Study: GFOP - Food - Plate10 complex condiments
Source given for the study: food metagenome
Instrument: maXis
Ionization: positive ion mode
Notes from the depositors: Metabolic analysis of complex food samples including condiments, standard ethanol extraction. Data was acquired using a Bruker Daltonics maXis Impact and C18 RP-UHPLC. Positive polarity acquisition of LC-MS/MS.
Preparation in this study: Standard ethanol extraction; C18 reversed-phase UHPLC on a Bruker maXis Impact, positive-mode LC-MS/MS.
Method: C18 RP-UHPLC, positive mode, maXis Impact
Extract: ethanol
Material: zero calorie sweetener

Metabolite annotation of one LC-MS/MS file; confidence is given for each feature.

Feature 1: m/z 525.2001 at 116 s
175.086: 264 = C10H11N2O+; 203.080: 253; 204.084: 54
245.091: 1000 = C13H13N2O3+; 246.095: 166; 263.102: 497 = C13H15N2O4+
264.110: 54
Interpretation: Ion formula C26H29N4O8+; adduct and structure open. Class: Carboxylic acids and derivatives.

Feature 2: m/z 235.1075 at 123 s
91.055: 364 = C7H7+; 103.055: 217 = C8H7+; 117.070: 52 = C9H9+
118.066: 46; 119.073: 61; 120.081: 785
121.084: 56; 129.069: 42; 130.065: 1000 = C9H8N+
131.069: 93; 144.081: 423 = C10H10N+ loss of C2H5NO3; 147.094: 50
172.076: 99 = C11H10NO+ loss of CH5NO2; 175.086: 104 = C10H11N2O+ loss of C2H4O2; 190.087: 90 = C11H12NO2+ loss of CH3NO
Interpretation: Ion formula C12H15N2O3+; adduct and structure open. Class: Carboxylic acids and derivatives.

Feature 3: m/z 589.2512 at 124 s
120.081: 203; 175.087: 115 = C10H11N2O+; 180.102: 937
181.105: 114; 200.071: 156; 217.098: 59 = C12H13N2O2+
235.108: 825 = C12H15N2O3+; 236.111: 129; 245.092: 54 = C13H13N2O3+
260.092: 271 = C14H14NO4+; 261.095: 46; 263.103: 74 = C13H15N2O4+
277.118: 172 = C14H17N2O4+; 295.129: 1000 = C14H19N2O5+; 296.133: 170
Interpretation: Ion formula C28H37N4O10+; adduct and structure open. Class: Carboxylic acids and derivatives.

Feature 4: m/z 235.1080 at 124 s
91.055: 312 = C7H7+; 103.054: 213 = C8H7+; 119.073: 65
120.081: 728; 121.083: 45; 130.065: 1000 = C9H8N+
131.068: 71; 144.081: 408 = C10H10N+ loss of C2H5NO3; 145.083: 44
147.092: 52 = C9H11N2+ loss of C3H4O3; 172.076: 87 = C11H10NO+ loss of CH5NO2; 175.087: 96 = C10H11N2O+ loss of C2H4O2
190.086: 61 = C11H12NO2+ loss of CH3NO
Interpretation: Ion formula C12H15N2O3+; adduct and structure open. Class: Carboxylic acids and derivatives.
Candidates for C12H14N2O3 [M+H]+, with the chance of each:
- 2-benzyl-6-oxo-1,3-diazinane-4-carboxylic acid, O=C1CC(C(=O)O)NC(Cc2ccccc2)N1: 0.07
- O=C(O)CC1NCC(c2ccccc2)NC1=O (in silico): 0.05
- none of these: 0.88

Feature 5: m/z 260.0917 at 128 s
91.054: 87 = C7H7+; 103.055: 645 = C8H7+; 104.055: 75
105.045: 80; 120.081: 260; 121.065: 1000 = C8H9O+
122.068: 68; 128.061: 91; 129.069: 219 = C10H9+
130.064: 170 = C9H8N+; 131.049: 64 = C9H7O+; 135.080: 110 = C9H11O+
144.081: 375 = C10H10N+; 145.065: 151 = C10H9O+; 154.065: 456 = C11H8N+
155.062: 134; 157.065: 270 = C11H9O+; 172.076: 723 = C11H10NO+ loss of C3H4O3
173.079: 67; 182.060: 941 = C12H8NO+ loss of C2H6O3; 183.065: 165
200.071: 623
Interpretation: C14H14NO4+; most likely C14H13NO4 as [M+H]+. No structure assigned. Class: Carboxylic acids and derivatives.
Candidates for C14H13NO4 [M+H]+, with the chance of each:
- methyl 2-(2,5-dioxopyrrol-1-yl)-3-phenylpropanoate, COC(=O)C(Cc1ccccc1)N1C(=O)C=CC1=O: 0.22
- none of these: 0.78

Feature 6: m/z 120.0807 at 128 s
77.039: 306 = C6H5+ loss of C2H5N; 91.054: 391 = C7H7+ loss of CH3N; 93.062: 46
95.049: 406; 102.047: 75; 103.055: 1000 = C8H7+ loss of NH3
104.056: 122; 105.045: 762; 106.049: 66
118.066: 157; 120.080: 182
Interpretation: Ion formula C8H10N+; adduct and structure open.

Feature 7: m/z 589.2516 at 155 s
120.081: 233; 175.087: 124 = C10H11N2O+; 180.102: 1000
181.105: 123; 200.071: 167; 217.098: 63 = C12H13N2O2+
235.108: 862 = C12H15N2O3+; 236.111: 127; 245.093: 58 = C13H13N2O3+
260.092: 279 = C14H14NO4+; 261.095: 46; 263.103: 71 = C13H15N2O4+
277.119: 173 = C14H17N2O4+; 295.129: 979 = C14H19N2O5+; 296.133: 159
Interpretation: Ion formula C28H37N4O10+; adduct and structure open. Class: Carboxylic acids and derivatives.

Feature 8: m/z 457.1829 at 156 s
96.044: 191 = C5H6NO+; 120.081: 650; 144.065: 215 = C6H10NO3+
166.049: 189 = C8H8NO3+; 180.102: 882; 198.076: 266 = C9H12NO4+
200.070: 801; 201.073: 155; 232.082: 421 = C9H14NO6+
235.108: 493 = C12H15N2O3+; 258.114: 184 = C18H14N2+•; 260.093: 322 = C14H14NO4+
295.128: 282 = C14H19N2O5+; 306.135: 353 = C16H20NO5+; 313.120: 327 = C17H17N2O4+
343.129: 163 = C18H19N2O5+; 355.129: 219 = C19H19N2O5+; 361.138: 255 = C18H21N2O6+ loss of C2H8O4
373.140: 1000 = C19H21N2O6+ loss of CH8O4; 374.145: 223; 403.153: 221
421.162: 522
Interpretation: C20H29N2O10+; most likely C20H28N2O10 as [M+H]+. No structure assigned. Class: Carboxylic acids and derivatives.
Candidates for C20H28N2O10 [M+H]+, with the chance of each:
- COC(=O)C(Cc1ccccc1)NC(=O)C(CC(=O)O)NCC(=O)C(O)C(O)C(O)CO (in silico): 0.17
- COC(=O)C(Cc1ccccc1)NC(=O)C(N)CC(=O)OC(C=O)C(O)C(O)C(O)CO: 0.05
- COC(=O)C(Cc1ccccc1)NC(=O)C(N)CC(=O)OCC(=O)C(O)C(O)C(O)CO: 0.03
- none of these: 0.75

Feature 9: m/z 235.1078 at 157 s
91.055: 346 = C7H7+; 103.055: 204 = C8H7+; 119.073: 61
120.081: 690; 130.065: 1000 = C9H8N+; 131.069: 68
144.081: 393 = C10H10N+ loss of C2H5NO3; 172.075: 84 = C11H10NO+ loss of CH5NO2; 175.086: 83 = C10H11N2O+ loss of C2H4O2
190.087: 69 = C11H12NO2+ loss of CH3NO
Interpretation: Ion formula C12H15N2O3+; adduct and structure open. Class: Carboxylic acids and derivatives. May be an in-source fragment of 7.

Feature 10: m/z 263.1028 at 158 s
88.039: 55 = C3H6NO2+; 91.055: 69 = C7H7+; 103.055: 138 = C8H7+
104.058: 133; 120.081: 1000; 121.064: 113 = C8H9O+
121.082: 63; 122.069: 101; 129.066: 61 = C5H9N2O2+
130.065: 524 = C9H8N+; 144.080: 208 = C10H10N+; 145.085: 55
155.067: 94; 158.067: 57; 172.075: 117 = C11H10NO+ loss of C2H5NO3
173.079: 123; 175.085: 95; 182.060: 54 = C12H8NO+ loss of CH7NO3
183.063: 149; 190.087: 120 = C11H12NO2+ loss of C2H3NO2; 200.070: 48
201.074: 84
Interpretation: Ion formula probably C13H15N2O4+. Class: Carboxylic acids and derivatives.
Candidates, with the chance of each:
- O=C(O)CC1NC(=O)C(Cc2ccccc2)NC1=O as [M+H]+: 0.26
- Asp-Phe, NC(CC(=O)O)C(=O)NC(Cc1ccccc1)C(=O)O as [M+H-H2O]+: 0.07
- none of these: 0.67

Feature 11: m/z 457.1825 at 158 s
96.045: 167 = C5H6NO+; 120.081: 593; 144.066: 271 = C6H10NO3+
166.049: 177 = C8H8NO3+; 175.087: 188 = C10H11N2O+; 180.102: 892
196.061: 172; 198.077: 380 = C9H12NO4+; 200.071: 893
232.082: 416 = C9H14NO6+; 235.108: 513 = C12H15N2O3+; 258.112: 227 = C15H16NO3+
260.092: 425 = C14H14NO4+; 295.124: 254; 306.133: 407 = C16H20NO5+
313.119: 359 = C17H17N2O4+; 355.129: 233 = C19H19N2O5+; 361.141: 223
373.140: 1000 = C19H21N2O6+ loss of CH8O4; 374.143: 259; 403.151: 274 = C20H23N2O7+ loss of 3 H2O
421.161: 594 = C20H25N2O8+ loss of 2 H2O
Interpretation: C20H29N2O10+; most likely C20H28N2O10 as [M+H]+. No structure assigned. Class: Carboxylic acids and derivatives.
Candidates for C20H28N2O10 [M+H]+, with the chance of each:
- COC(=O)C(Cc1ccccc1)NC(=O)C(CC(=O)O)NCC(=O)C(O)C(O)C(O)CO (in silico): 0.17
- COC(=O)C(Cc1ccccc1)NC(=O)C(N)CC(=O)OC(C=O)C(O)C(O)C(O)CO: 0.05
- COC(=O)C(Cc1ccccc1)NC(=O)C(N)CC(=O)OCC(=O)C(O)C(O)C(O)CO: 0.03
- none of these: 0.75

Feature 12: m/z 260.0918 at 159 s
91.055: 75 = C7H7+; 103.054: 622 = C8H7+; 117.070: 67 = C9H9+
120.080: 262; 121.065: 1000 = C8H9O+; 122.067: 81
128.058: 72; 129.070: 228 = C10H9+; 130.066: 166 = C9H8N+
131.050: 83 = C9H7O+; 135.080: 126 = C9H11O+; 144.080: 287 = C10H10N+
145.064: 157 = C10H9O+; 154.065: 439 = C11H8N+; 155.064: 119
157.064: 272 = C11H9O+; 172.075: 621 = C11H10NO+ loss of C3H4O3; 173.079: 84
182.060: 870 = C12H8NO+ loss of C2H6O3; 183.065: 112; 200.070: 573
201.073: 66
Interpretation: Ion formula C14H14NO4+; adduct and structure open. Class: Carboxylic acids and derivatives. Co-elutes with 7, which gives this ion as a fragment: possibly formed in the source.

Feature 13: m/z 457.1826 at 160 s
96.044: 159 = C5H6NO+; 120.081: 667; 144.066: 234 = C6H10NO3+
166.050: 171 = C8H8NO3+; 180.102: 786; 196.061: 158 = C9H10NO4+
198.077: 345 = C9H12NO4+; 200.071: 847; 214.071: 189 = C9H12NO5+
232.082: 477 = C9H14NO6+; 235.108: 458 = C12H15N2O3+; 258.113: 245 = C15H16NO3+
260.092: 372 = C14H14NO4+; 295.125: 232; 306.135: 350 = C16H20NO5+
313.118: 288 = C17H17N2O4+; 355.129: 209 = C19H19N2O5+; 361.140: 237 = C18H21N2O6+ loss of C2H8O4
373.141: 1000 = C19H21N2O6+ loss of CH8O4; 374.144: 247; 403.151: 254 = C20H23N2O7+ loss of 3 H2O
421.161: 483 = C20H25N2O8+ loss of 2 H2O
Interpretation: C20H29N2O10+; most likely C20H28N2O10 as [M+H]+. No structure assigned. Class: Carboxylic acids and derivatives.
Candidates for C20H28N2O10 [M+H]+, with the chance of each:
- COC(=O)C(Cc1ccccc1)NC(=O)C(CC(=O)O)NCC(=O)C(O)C(O)C(O)CO (in silico): 0.17
- COC(=O)C(Cc1ccccc1)NC(=O)C(N)CC(=O)OC(C=O)C(O)C(O)C(O)CO: 0.05
- COC(=O)C(Cc1ccccc1)NC(=O)C(N)CC(=O)OCC(=O)C(O)C(O)C(O)CO: 0.03
- none of these: 0.75

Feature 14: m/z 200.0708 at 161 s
77.040: 75; 91.053: 98; 95.050: 173
103.055: 926 = C8H7+ loss of C4H3NO2; 104.050: 136 = C7H6N+ loss of C5H4O2; 105.044: 303
115.056: 143; 117.071: 139 = C9H9+ loss of C3HNO2; 127.055: 234 = C10H7+ loss of C2H3NO2
128.061: 435; 129.071: 208 = C10H9+ loss of C2HNO2; 130.066: 113
143.072: 116; 144.079: 277; 145.065: 276 = C10H9O+ loss of C2HNO
146.061: 147; 154.065: 1000 = C11H8N+ loss of CH2O2; 155.060: 549
157.065: 92; 172.076: 161 = C11H10NO+ loss of CO; 182.061: 427 = C12H8NO+ loss of H2O
200.071: 155
Interpretation: C12H10NO2+; most likely C12H9NO2 as [M+H]+. No structure assigned.
Candidates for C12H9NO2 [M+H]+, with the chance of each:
- 1-(2-phenylethenyl)pyrrole-2,5-dione, O=C1C=CC(=O)N1C=Cc1ccccc1: 0.34
- 1-(7-bicyclo[4.2.0]octa-1,3,5-trienyl)pyrrole-2,5-dione, O=C1C=CC(=O)N1C1Cc2ccccc21: 0.10
- none of these: 0.56

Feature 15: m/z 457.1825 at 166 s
120.081: 602; 144.066: 222 = C6H10NO3+; 166.050: 193 = C8H8NO3+
180.102: 659; 196.061: 145 = C9H10NO4+; 198.077: 269 = C9H12NO4+
200.071: 779; 214.072: 136 = C9H12NO5+; 232.082: 367 = C9H14NO6+
235.108: 365 = C12H15N2O3+; 258.113: 232 = C15H16NO3+; 260.092: 315 = C14H14NO4+
295.123: 208; 306.134: 302 = C16H20NO5+; 313.118: 318 = C17H17N2O4+
343.130: 137 = C18H19N2O5+; 355.130: 202 = C19H19N2O5+; 361.140: 190 = C18H21N2O6+ loss of C2H8O4
373.140: 1000 = C19H21N2O6+ loss of CH8O4; 374.143: 233; 403.151: 228 = C20H23N2O7+ loss of 3 H2O
421.161: 456 = C20H25N2O8+ loss of 2 H2O
Interpretation: C20H29N2O10+; most likely C20H28N2O10 as [M+H]+. No structure assigned. Class: Carboxylic acids and derivatives.
Candidates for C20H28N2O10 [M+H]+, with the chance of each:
- COC(=O)C(Cc1ccccc1)NC(=O)C(CC(=O)O)NCC(=O)C(O)C(O)C(O)CO (in silico): 0.17
- COC(=O)C(Cc1ccccc1)NC(=O)C(N)CC(=O)OC(C=O)C(O)C(O)C(O)CO: 0.05
- COC(=O)C(Cc1ccccc1)NC(=O)C(N)CC(=O)OCC(=O)C(O)C(O)C(O)CO: 0.03
- none of these: 0.75

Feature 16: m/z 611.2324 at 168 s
202.084: 104 = C10H13NNaO2+; 317.111: 1000 = C14H18N2NaO5+; 318.115: 172
Interpretation: Ion formula C28H36N4NaO10+; adduct and structure open. Class: Carboxylic acids and derivatives.

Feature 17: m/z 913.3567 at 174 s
180.102: 231; 235.108: 214 = C12H15N2O3+; 260.092: 90 = C14H14NO4+
263.104: 43; 277.119: 88 = C14H17N2O4+; 295.129: 734 = C14H19N2O5+
296.133: 80; 373.140: 712 = C19H21N2O6+; 374.143: 162
403.151: 142 = C20H23N2O7+; 421.161: 1000 = C20H25N2O8+; 422.165: 232
423.168: 42; 439.172: 482 = C20H27N2O9+; 440.176: 110
457.182: 423 = C20H29N2O10+; 458.185: 92; 622.030: 199
Interpretation: Ion formula C40H57N4O20+; adduct and structure open. Class: Carboxylic acids and derivatives. This ion alone may not settle the call.

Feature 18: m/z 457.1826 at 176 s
96.045: 164 = C5H6NO+; 120.081: 532; 144.066: 190 = C6H10NO3+
166.050: 202 = C8H8NO3+; 180.102: 530; 196.061: 133 = C9H10NO4+
198.077: 216 = C9H12NO4+; 200.071: 719; 214.071: 122 = C9H12NO5+
232.082: 311 = C9H14NO6+; 235.108: 298 = C12H15N2O3+; 258.113: 230 = C15H16NO3+
260.092: 299 = C14H14NO4+; 295.113: 194 = C10H19N2O8+; 306.134: 267 = C16H20NO5+
313.119: 319 = C17H17N2O4+; 355.129: 187 = C19H19N2O5+; 361.140: 176 = C18H21N2O6+ loss of C2H8O4
373.140: 1000 = C19H21N2O6+ loss of CH8O4; 374.143: 236; 403.151: 204 = C20H23N2O7+ loss of 3 H2O
421.161: 366 = C20H25N2O8+ loss of 2 H2O
Interpretation: C20H29N2O10+; most likely C20H28N2O10 as [M+H]+. No structure assigned. Class: Carboxylic acids and derivatives.
Candidates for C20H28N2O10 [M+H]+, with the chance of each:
- COC(=O)C(Cc1ccccc1)NC(=O)C(CC(=O)O)NCC(=O)C(O)C(O)C(O)CO (in silico): 0.17
- COC(=O)C(Cc1ccccc1)NC(=O)C(N)CC(=O)OC(C=O)C(O)C(O)C(O)CO: 0.05
- COC(=O)C(Cc1ccccc1)NC(=O)C(N)CC(=O)OCC(=O)C(O)C(O)C(O)CO: 0.03
- none of these: 0.75

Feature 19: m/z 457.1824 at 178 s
96.045: 186 = C5H6NO+; 120.081: 548; 144.065: 189 = C6H10NO3+
166.050: 225 = C8H8NO3+; 180.102: 545; 196.061: 134 = C9H10NO4+
198.077: 211 = C9H12NO4+; 200.071: 756; 214.071: 121 = C9H12NO5+
232.082: 316 = C9H14NO6+; 235.108: 307 = C12H15N2O3+; 258.113: 248 = C15H16NO3+
260.092: 297 = C14H14NO4+; 295.113: 200 = C10H19N2O8+; 306.134: 268 = C16H20NO5+
313.118: 346 = C17H17N2O4+; 355.129: 195 = C19H19N2O5+; 361.140: 168 = C18H21N2O6+ loss of C2H8O4
373.140: 1000 = C19H21N2O6+ loss of CH8O4; 374.143: 241; 403.151: 209 = C20H23N2O7+ loss of 3 H2O
421.161: 366 = C20H25N2O8+ loss of 2 H2O
Interpretation: C20H29N2O10+; most likely C20H28N2O10 as [M+H]+. No structure assigned. Class: Carboxylic acids and derivatives.
Candidates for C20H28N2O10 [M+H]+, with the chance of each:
- COC(=O)C(Cc1ccccc1)NC(=O)C(CC(=O)O)NCC(=O)C(O)C(O)C(O)CO (in silico): 0.17
- COC(=O)C(Cc1ccccc1)NC(=O)C(N)CC(=O)OC(C=O)C(O)C(O)C(O)CO: 0.05
- COC(=O)C(Cc1ccccc1)NC(=O)C(N)CC(=O)OCC(=O)C(O)C(O)C(O)CO: 0.03
- none of these: 0.75

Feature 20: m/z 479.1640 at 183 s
180.104: 114; 202.085: 92; 228.086: 228 = C10H14NO5+
235.108: 71; 260.092: 74 = C14H14NO4+; 290.071: 58
295.129: 69; 300.078: 58; 317.111: 356 = C14H18N2NaO5+
318.114: 61; 333.080: 121 = C11H18NaO10+; 334.055: 64
351.087: 275; 359.125: 303 = C18H19N2O6+; 360.125: 69
361.110: 68 = C13H22NaO10+; 369.088: 66; 373.140: 138 = C19H21N2O6+
443.141: 102; 444.141: 70; 461.154: 70 = C20H26N2NaO9+ loss of H2O
479.165: 1000 = C20H28N2NaO10+ precursor
Interpretation: C20H28N2NaO10+; most likely C20H28N2O10 as [M+Na]+. No structure assigned. Class: Carboxylic acids and derivatives. This ion alone may not settle the call.

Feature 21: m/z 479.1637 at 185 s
180.102: 106; 200.071: 76; 201.067: 52
202.085: 167; 228.083: 102; 235.109: 63
256.097: 53 = C15H14NO3+; 295.130: 72; 300.086: 46
306.135: 50 = C19H18N2O2+•; 317.111: 274 = C14H18N2NaO5+; 318.112: 42
333.077: 156; 351.088: 215; 352.095: 44
359.124: 179 = C18H19N2O6+; 373.136: 64 = C17H22N2NaO6+; 374.138: 42
404.152: 41; 443.139: 136; 461.151: 61 = C20H26N2NaO9+ loss of H2O
479.165: 1000 = C20H28N2NaO10+ precursor
Interpretation: C20H28N2NaO10+; most likely C20H28N2O10 as [M+Na]+. No structure assigned. Class: Carboxylic acids and derivatives. This ion alone may not settle the call.

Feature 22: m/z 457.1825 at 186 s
96.045: 163 = C5H6NO+; 120.081: 419; 144.065: 147 = C6H10NO3+
166.050: 201 = C8H8NO3+; 180.102: 432; 196.060: 101 = C9H10NO4+
198.077: 161; 200.071: 655; 214.071: 100 = C9H12NO5+
232.082: 243 = C9H14NO6+; 235.108: 244 = C12H15N2O3+; 258.113: 238 = C15H16NO3+
260.092: 269 = C14H14NO4+; 295.111: 188; 306.134: 236 = C16H20NO5+
313.119: 329 = C17H17N2O4+; 355.129: 185 = C19H19N2O5+; 361.140: 148 = C18H21N2O6+ loss of C2H8O4
373.140: 1000 = C19H21N2O6+ loss of CH8O4; 374.143: 238; 403.150: 181 = C20H23N2O7+ loss of 3 H2O
421.161: 299 = C20H25N2O8+ loss of 2 H2O
Interpretation: C20H29N2O10+; most likely C20H28N2O10 as [M+H]+. No structure assigned. Class: Carboxylic acids and derivatives.
Candidates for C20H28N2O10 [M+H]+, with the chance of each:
- COC(=O)C(Cc1ccccc1)NC(=O)C(CC(=O)O)NCC(=O)C(O)C(O)C(O)CO (in silico): 0.17
- COC(=O)C(Cc1ccccc1)NC(=O)C(N)CC(=O)OC(C=O)C(O)C(O)C(O)CO: 0.05
- COC(=O)C(Cc1ccccc1)NC(=O)C(N)CC(=O)OCC(=O)C(O)C(O)C(O)CO: 0.03
- none of these: 0.75

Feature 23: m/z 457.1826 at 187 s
96.045: 201 = C5H6NO+; 120.081: 499; 144.066: 157 = C6H10NO3+
166.050: 251 = C8H8NO3+; 180.102: 450; 196.061: 120 = C9H10NO4+
198.078: 145 = C12H10N2O+•; 200.071: 750; 201.074: 108
232.082: 256 = C9H14NO6+; 235.108: 238 = C12H15N2O3+; 258.113: 275 = C15H16NO3+
260.092: 277 = C14H14NO4+; 295.110: 223; 306.134: 238 = C16H20NO5+
313.119: 364 = C17H17N2O4+; 355.130: 191 = C19H19N2O5+; 361.140: 145 = C18H21N2O6+ loss of C2H8O4
373.140: 1000 = C19H21N2O6+ loss of CH8O4; 374.143: 242; 403.151: 175 = C20H23N2O7+ loss of 3 H2O
421.161: 264 = C20H25N2O8+ loss of 2 H2O
Interpretation: C20H29N2O10+; most likely C20H28N2O10 as [M+H]+. No structure assigned. Class: Carboxylic acids and derivatives.
Candidates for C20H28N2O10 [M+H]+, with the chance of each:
- COC(=O)C(Cc1ccccc1)NC(=O)C(CC(=O)O)NCC(=O)C(O)C(O)C(O)CO (in silico): 0.17
- COC(=O)C(Cc1ccccc1)NC(=O)C(N)CC(=O)OC(C=O)C(O)C(O)C(O)CO: 0.05
- COC(=O)C(Cc1ccccc1)NC(=O)C(N)CC(=O)OCC(=O)C(O)C(O)C(O)CO: 0.03
- none of these: 0.75

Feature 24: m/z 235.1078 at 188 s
91.054: 367 = C7H7+; 98.023: 42 = C4H4NO2+; 103.054: 159 = C8H7+
120.081: 701; 121.082: 57; 130.065: 1000 = C9H8N+
131.068: 94; 144.080: 359 = C10H10N+ loss of C2H5NO3; 172.080: 60
175.087: 90 = C10H11N2O+ loss of C2H4O2
Interpretation: Ion formula C12H15N2O3+; adduct and structure open. Class: Carboxylic acids and derivatives. Possibly an in-source product of 22.

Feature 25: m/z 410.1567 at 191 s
120.081: 1000; 121.082: 67; 143.045: 89 = C5H7N2O3+
158.044: 59 = C6H8NO4+; 163.078: 92; 175.085: 79
180.102: 587; 185.053: 295; 200.072: 95
203.066: 192 = C7H11N2O5+; 217.096: 41 = C12H13N2O2+; 235.108: 71 = C12H15N2O3+
260.093: 55 = C14H14NO4+; 295.129: 43 = C14H19N2O5+
Interpretation: C18H24N3O8+; most likely C18H23N3O8 as [M+H]+. No structure assigned.
Candidates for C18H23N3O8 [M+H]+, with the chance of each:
- COC(=O)C(Cc1ccccc1)NC(=O)C(CC(=O)O)NC(=O)C(N)CC(=O)O (in silico): 0.23
- none of these: 0.77
